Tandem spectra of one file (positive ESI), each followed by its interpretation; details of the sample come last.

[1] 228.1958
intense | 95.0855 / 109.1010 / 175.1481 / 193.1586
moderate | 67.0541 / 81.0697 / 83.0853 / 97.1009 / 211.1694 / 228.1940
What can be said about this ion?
The ion is C13H26NO2+. Likely class: Fatty Acyls. Estimated probability 1.00. RT = 11.8 min.
Assigned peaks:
  228.1940 C13H26NO2+ precursor
  211.1694 C13H23O2+ (loss of NH3)
  193.1586 C13H21O+ (loss of H2O + NH3)
  175.1481 C13H19+ (loss of 2 H2O + NH3)
  109.1010 C8H13+
  97.1009 C7H13+
  95.0855 C7H11+
  83.0853 C6H11+
  81.0697 C6H9+
  67.0541 C5H7+

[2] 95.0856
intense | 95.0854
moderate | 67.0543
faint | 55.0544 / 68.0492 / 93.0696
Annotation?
The ion is C7H11+. Estimated probability 0.99. RT = 11.8 min.
Assigned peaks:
  95.0854 C7H11+ precursor
  67.0543 C5H7+ (loss of C2H4)
  55.0544 C4H7+ (loss of C3H4)

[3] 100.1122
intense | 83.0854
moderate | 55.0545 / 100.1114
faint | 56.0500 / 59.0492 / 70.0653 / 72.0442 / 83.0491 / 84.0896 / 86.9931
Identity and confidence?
The ion is C6H14N+. Likely class: Organonitrogen compounds. Estimated probability 1.00. RT = 12.2 min.
Assigned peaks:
  100.1114 C6H14N+ precursor
  83.0854 C6H11+ (loss of NH3)
  70.0653 C4H8N+ (loss of C2H6)
  55.0545 C4H7+ (loss of C2H7N)

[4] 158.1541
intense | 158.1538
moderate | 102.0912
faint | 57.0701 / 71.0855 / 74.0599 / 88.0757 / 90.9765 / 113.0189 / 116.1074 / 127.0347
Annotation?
Ion C9H20NO+, likely [M+H]+ of C9H19NO; structure open. Estimated probability 0.94. RT = 11.8 min.
Assigned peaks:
  158.1538 C9H20NO+ precursor
  116.1074 C6H14NO+ (loss of C3H6)
  102.0912 C5H12NO+ (loss of C4H8)
  88.0757 C4H10NO+ (loss of C5H10)
  74.0599 C3H8NO+ (loss of C6H12)
  71.0855 C5H11+ (loss of C4H9NO)
  57.0701 C4H9+

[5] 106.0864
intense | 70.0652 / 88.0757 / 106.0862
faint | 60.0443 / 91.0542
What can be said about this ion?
C4H11NO2, seen as [M+H]+; assigned to Diethanolamine, OCCNCCO. Likely class: Organonitrogen compounds. Estimated probability 0.92. RT = 12.0 min.
Assigned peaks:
  106.0862 C4H12NO2+ precursor
  88.0757 C4H10NO+ (loss of H2O)
  70.0652 C4H8N+ (loss of 2 H2O)
  60.0443 C2H6NO+ (loss of C2H6O)
Possible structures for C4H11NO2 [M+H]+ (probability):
  Diethanolamine, OCCNCCO (0.92)
  other (0.08)

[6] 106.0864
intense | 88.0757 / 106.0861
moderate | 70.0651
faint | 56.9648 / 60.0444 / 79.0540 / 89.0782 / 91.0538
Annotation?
The ion is C4H12NO2+. Likely class: Organonitrogen compounds. Estimated probability 1.00. RT = 11.7 min.
Assigned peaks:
  106.0861 C4H12NO2+ precursor
  88.0757 C4H10NO+ (loss of H2O)
  70.0651 C4H8N+ (loss of 2 H2O)
  60.0444 C2H6NO+ (loss of C2H6O)

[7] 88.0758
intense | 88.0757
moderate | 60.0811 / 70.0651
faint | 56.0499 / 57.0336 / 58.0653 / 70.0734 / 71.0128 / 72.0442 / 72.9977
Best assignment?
The ion is C4H10NO+. Estimated probability 1.00. RT = 12.1 min.
Assigned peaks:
  88.0757 C4H10NO+ precursor
  72.0442 C3H6NO+ (loss of CH4)
  70.0651 C4H8N+ (loss of H2O)
  60.0811 C3H10N+ (loss of CO)
  58.0653 C3H8N+ (loss of CH2O)
  57.0336 C3H5O+ (loss of CH5N)
  56.0499 C3H6N+ (loss of CH4O)

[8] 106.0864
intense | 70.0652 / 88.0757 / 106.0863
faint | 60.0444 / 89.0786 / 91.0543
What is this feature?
The ion is C4H12NO2+. Likely class: Organonitrogen compounds. Estimated probability 1.00. RT = 12.2 min.
Assigned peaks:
  106.0863 C4H12NO2+ precursor
  88.0757 C4H10NO+ (loss of H2O)
  70.0652 C4H8N+ (loss of 2 H2O)
  60.0444 C2H6NO+ (loss of C2H6O)

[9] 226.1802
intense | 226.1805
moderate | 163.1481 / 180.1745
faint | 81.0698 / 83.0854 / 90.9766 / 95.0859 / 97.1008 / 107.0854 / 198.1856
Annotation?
The ion is C13H24NO2+. Possibly formed in the source. Estimated probability 1.00. RT = 11.7 min.
Assigned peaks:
  226.1805 C13H24NO2+ precursor
  198.1856 C12H24NO+ (loss of CO)
  180.1745 C12H22N+ (loss of CH2O2)
  163.1481 C12H19+ (loss of CH5NO2)
  107.0854 C8H11+
  97.1008 C7H13+
  95.0859 C7H11+
  83.0854 C6H11+
  81.0698 C6H9+

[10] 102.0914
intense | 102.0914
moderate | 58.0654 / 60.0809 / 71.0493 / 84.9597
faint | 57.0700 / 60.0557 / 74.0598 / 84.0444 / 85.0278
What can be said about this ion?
The ion is C5H12NO+. Estimated probability 1.00. RT = 12.1 min.
Assigned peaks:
  102.0914 C5H12NO+ precursor
  74.0598 C3H8NO+ (loss of C2H4)
  71.0493 C4H7O+ (loss of CH5N)
  60.0809 C3H10N+ (loss of C2H2O)
  58.0654 C3H8N+ (loss of C2H4O)
  57.0700 C4H9+ (loss of CH3NO)

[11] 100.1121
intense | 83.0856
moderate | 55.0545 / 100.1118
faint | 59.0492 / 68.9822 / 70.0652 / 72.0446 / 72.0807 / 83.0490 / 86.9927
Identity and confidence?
The ion is C6H14N+. Likely class: Organonitrogen compounds. Estimated probability 1.00. RT = 11.8 min.
Assigned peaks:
  100.1118 C6H14N+ precursor
  83.0856 C6H11+ (loss of NH3)
  72.0807 C4H10N+ (loss of C2H4)
  70.0652 C4H8N+ (loss of C2H6)
  55.0545 C4H7+ (loss of C2H7N)

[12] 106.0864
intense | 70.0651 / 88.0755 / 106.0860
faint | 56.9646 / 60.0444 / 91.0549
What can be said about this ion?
C4H11NO2, seen as [M+H]+; assigned to Diethanolamine, OCCNCCO. Likely class: Organonitrogen compounds. Estimated probability 0.92. RT = 12.2 min.
Assigned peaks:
  106.0860 C4H12NO2+ precursor
  88.0755 C4H10NO+ (loss of H2O)
  70.0651 C4H8N+ (loss of 2 H2O)
  60.0444 C2H6NO+ (loss of C2H6O)
Possible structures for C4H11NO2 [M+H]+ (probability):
  Diethanolamine, OCCNCCO (0.92)
  other (0.08)

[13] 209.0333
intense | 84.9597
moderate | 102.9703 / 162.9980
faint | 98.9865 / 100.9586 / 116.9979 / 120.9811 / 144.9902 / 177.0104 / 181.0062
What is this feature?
Not annotated. RT = 11.7 min

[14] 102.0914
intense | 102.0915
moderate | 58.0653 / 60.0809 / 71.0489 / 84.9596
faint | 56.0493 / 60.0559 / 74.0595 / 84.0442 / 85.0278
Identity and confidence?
The ion is C5H12NO+. Estimated probability 1.00. RT = 12.0 min.
Assigned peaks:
  102.0915 C5H12NO+ precursor
  74.0595 C3H8NO+ (loss of C2H4)
  71.0489 C4H7O+ (loss of CH5N)
  60.0809 C3H10N+ (loss of C2H2O)
  58.0653 C3H8N+ (loss of C2H4O)
  56.0493 C3H6N+ (loss of C2H6O)

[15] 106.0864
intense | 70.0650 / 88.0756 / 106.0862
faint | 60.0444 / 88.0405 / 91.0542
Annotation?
The ion is C4H12NO2+. Likely class: Organonitrogen compounds. Estimated probability 1.00. RT = 11.9 min.
Assigned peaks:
  106.0862 C4H12NO2+ precursor
  88.0756 C4H10NO+ (loss of H2O)
  70.0650 C4H8N+ (loss of 2 H2O)
  60.0444 C2H6NO+ (loss of C2H6O)

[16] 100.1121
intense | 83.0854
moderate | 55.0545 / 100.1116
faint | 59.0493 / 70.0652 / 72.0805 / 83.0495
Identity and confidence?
The ion is C6H14N+. Likely class: Organonitrogen compounds. Estimated probability 1.00. RT = 12.1 min.
Assigned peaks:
  100.1116 C6H14N+ precursor
  83.0854 C6H11+ (loss of NH3)
  72.0805 C4H10N+ (loss of C2H4)
  70.0652 C4H8N+ (loss of C2H6)
  55.0545 C4H7+ (loss of C2H7N)

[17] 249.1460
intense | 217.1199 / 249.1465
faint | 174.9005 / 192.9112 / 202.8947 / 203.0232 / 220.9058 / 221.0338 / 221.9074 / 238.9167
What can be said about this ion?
The ion is C13H22NaO3+. Another ion of the same compound would help confirm this. Estimated probability 0.92. RT = 12.0 min.
Assigned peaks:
  249.1465 C13H22NaO3+ precursor
  217.1199 C12H18NaO2+ (loss of CH4O)

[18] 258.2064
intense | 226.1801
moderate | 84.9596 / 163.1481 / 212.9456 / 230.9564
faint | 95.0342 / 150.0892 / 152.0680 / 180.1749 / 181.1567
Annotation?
Ion C14H28NO3+, likely [M+H]+ of C14H27NO3; structure open. Estimated probability 0.92. RT = 11.7 min.
Assigned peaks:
  226.1801 C13H24NO2+ (loss of CH4O)
  180.1749 C12H22N+ (loss of C2H6O3)
  163.1481 C12H19+ (loss of C2H9NO3)

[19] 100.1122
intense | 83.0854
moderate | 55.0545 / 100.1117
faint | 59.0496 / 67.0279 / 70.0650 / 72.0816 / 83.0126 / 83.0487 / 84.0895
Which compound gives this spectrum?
The ion is C6H14N+. Likely class: Organonitrogen compounds. Estimated probability 1.00. RT = 11.7 min.
Assigned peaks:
  100.1117 C6H14N+ precursor
  83.0854 C6H11+ (loss of NH3)
  72.0816 C4H10N+ (loss of C2H4)
  70.0650 C4H8N+ (loss of C2H6)
  55.0545 C4H7+ (loss of C2H7N)

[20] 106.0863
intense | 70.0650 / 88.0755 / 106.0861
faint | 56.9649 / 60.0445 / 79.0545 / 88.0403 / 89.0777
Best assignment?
C4H11NO2, seen as [M+H]+; assigned to Diethanolamine, OCCNCCO. Likely class: Organonitrogen compounds. Estimated probability 0.92. RT = 11.8 min.
Assigned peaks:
  106.0861 C4H12NO2+ precursor
  88.0755 C4H10NO+ (loss of H2O)
  70.0650 C4H8N+ (loss of 2 H2O)
  60.0445 C2H6NO+ (loss of C2H6O)
Possible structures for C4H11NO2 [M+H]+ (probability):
  Diethanolamine, OCCNCCO (0.92)
  other (0.08)

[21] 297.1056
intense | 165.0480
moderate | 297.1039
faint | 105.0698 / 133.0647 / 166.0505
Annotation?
Best ion formula, uncertain: C17H17N2OS+. Estimated probability 0.89. RT = 11.7 min.
Assigned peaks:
  297.1039 C17H17N2OS+ precursor
  165.0480 C8H9N2S+
  133.0647 C9H9O+
  105.0698 C8H9+

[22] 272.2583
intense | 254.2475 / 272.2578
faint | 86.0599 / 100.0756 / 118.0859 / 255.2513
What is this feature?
Ion C16H34NO2+, likely [M+H]+ of C16H33NO2; structure open. Estimated probability 0.81. RT = 12.3 min.
Assigned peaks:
  272.2578 C16H34NO2+ precursor
  254.2475 C16H32NO+ (loss of H2O)
  100.0756 C5H10NO+
  86.0599 C4H8NO+
Possible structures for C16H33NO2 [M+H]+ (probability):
  CCCCCCCCCCCCN1CCOC(O)C1 (in silico) (0.11)
  other (0.89)

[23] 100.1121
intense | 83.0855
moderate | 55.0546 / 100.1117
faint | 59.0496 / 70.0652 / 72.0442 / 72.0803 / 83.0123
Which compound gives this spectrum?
The ion is C6H14N+. Estimated probability 1.00. RT = 12.0 min.
Assigned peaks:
  100.1117 C6H14N+ precursor
  83.0855 C6H11+ (loss of NH3)
  72.0803 C4H10N+ (loss of C2H4)
  70.0652 C4H8N+ (loss of C2H6)
  55.0546 C4H7+ (loss of C2H7N)

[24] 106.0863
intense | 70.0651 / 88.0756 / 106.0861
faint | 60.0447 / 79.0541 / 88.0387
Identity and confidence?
The ion is C4H12NO2+. Likely class: Organonitrogen compounds. Estimated probability 1.00. RT = 12.3 min.
Assigned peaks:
  106.0861 C4H12NO2+ precursor
  88.0756 C4H10NO+ (loss of H2O)
  70.0651 C4H8N+ (loss of 2 H2O)
  60.0447 C2H6NO+ (loss of C2H6O)

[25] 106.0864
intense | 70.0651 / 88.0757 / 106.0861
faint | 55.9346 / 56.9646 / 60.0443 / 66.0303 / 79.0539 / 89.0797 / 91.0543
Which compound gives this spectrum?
The ion is C4H12NO2+. Likely class: Organonitrogen compounds. Estimated probability 1.00. RT = 11.8 min.
Assigned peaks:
  106.0861 C4H12NO2+ precursor
  88.0757 C4H10NO+ (loss of H2O)
  70.0651 C4H8N+ (loss of 2 H2O)
  60.0443 C2H6NO+ (loss of C2H6O)

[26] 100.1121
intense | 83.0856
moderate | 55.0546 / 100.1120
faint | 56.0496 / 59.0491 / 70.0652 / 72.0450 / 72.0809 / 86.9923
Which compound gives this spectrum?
The ion is C6H14N+. Likely class: Organonitrogen compounds. Estimated probability 1.00. RT = 11.9 min.
Assigned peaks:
  100.1120 C6H14N+ precursor
  83.0856 C6H11+ (loss of NH3)
  72.0809 C4H10N+ (loss of C2H4)
  70.0652 C4H8N+ (loss of C2H6)
  56.0496 C3H6N+ (loss of C3H8)
  55.0546 C4H7+ (loss of C2H7N)

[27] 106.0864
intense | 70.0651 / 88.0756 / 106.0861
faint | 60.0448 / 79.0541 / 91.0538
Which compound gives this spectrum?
C4H11NO2, seen as [M+H]+; assigned to Diethanolamine, OCCNCCO. Likely class: Organonitrogen compounds. Estimated probability 0.92. RT = 12.1 min.
Assigned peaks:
  106.0861 C4H12NO2+ precursor
  88.0756 C4H10NO+ (loss of H2O)
  70.0651 C4H8N+ (loss of 2 H2O)
  60.0448 C2H6NO+ (loss of C2H6O)
Possible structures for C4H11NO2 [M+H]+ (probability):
  Diethanolamine, OCCNCCO (0.92)
  other (0.08)

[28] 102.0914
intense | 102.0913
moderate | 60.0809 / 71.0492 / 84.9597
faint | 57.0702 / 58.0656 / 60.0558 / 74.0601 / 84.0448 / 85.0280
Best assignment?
The ion is C5H12NO+. Possibly formed in the source. Estimated probability 1.00. RT = 11.7 min.
Assigned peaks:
  102.0913 C5H12NO+ precursor
  74.0601 C3H8NO+ (loss of C2H4)
  71.0492 C4H7O+ (loss of CH5N)
  60.0809 C3H10N+ (loss of C2H2O)
  58.0656 C3H8N+ (loss of C2H4O)
  57.0702 C4H9+ (loss of CH3NO)

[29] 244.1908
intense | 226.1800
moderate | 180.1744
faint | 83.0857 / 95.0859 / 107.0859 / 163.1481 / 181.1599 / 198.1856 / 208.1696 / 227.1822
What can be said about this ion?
Ion C13H26NO3+, likely [M+H]+ of C13H25NO3; structure open. Likely class: Fatty Acyls. Estimated probability 0.98. RT = 11.7 min.
Assigned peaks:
  226.1800 C13H24NO2+ (loss of H2O)
  208.1696 C13H22NO+ (loss of 2 H2O)
  198.1856 C12H24NO+ (loss of CH2O2)
  180.1744 C12H22N+ (loss of CH2O2 + H2O)
  163.1481 C12H19+ (loss of CH7NO3)
  107.0859 C8H11+
  95.0859 C7H11+
  83.0857 C6H11+
Possible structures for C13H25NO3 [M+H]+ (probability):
  13-amino-13-oxotridecanoic acid, NC(=O)CCCCCCCCCCCC(=O)O (in silico) (0.21)
  other (0.79)

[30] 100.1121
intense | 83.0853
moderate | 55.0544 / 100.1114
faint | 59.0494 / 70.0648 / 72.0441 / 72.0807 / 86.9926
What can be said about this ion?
The ion is C6H14N+. Estimated probability 1.00. RT = 11.7 min.
Assigned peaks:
  100.1114 C6H14N+ precursor
  83.0853 C6H11+ (loss of NH3)
  72.0807 C4H10N+ (loss of C2H4)
  70.0648 C4H8N+ (loss of C2H6)
  55.0544 C4H7+ (loss of C2H7N)

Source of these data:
Study organism: Mus musculus
Mass spectrometer: Q Exactive HF
Project: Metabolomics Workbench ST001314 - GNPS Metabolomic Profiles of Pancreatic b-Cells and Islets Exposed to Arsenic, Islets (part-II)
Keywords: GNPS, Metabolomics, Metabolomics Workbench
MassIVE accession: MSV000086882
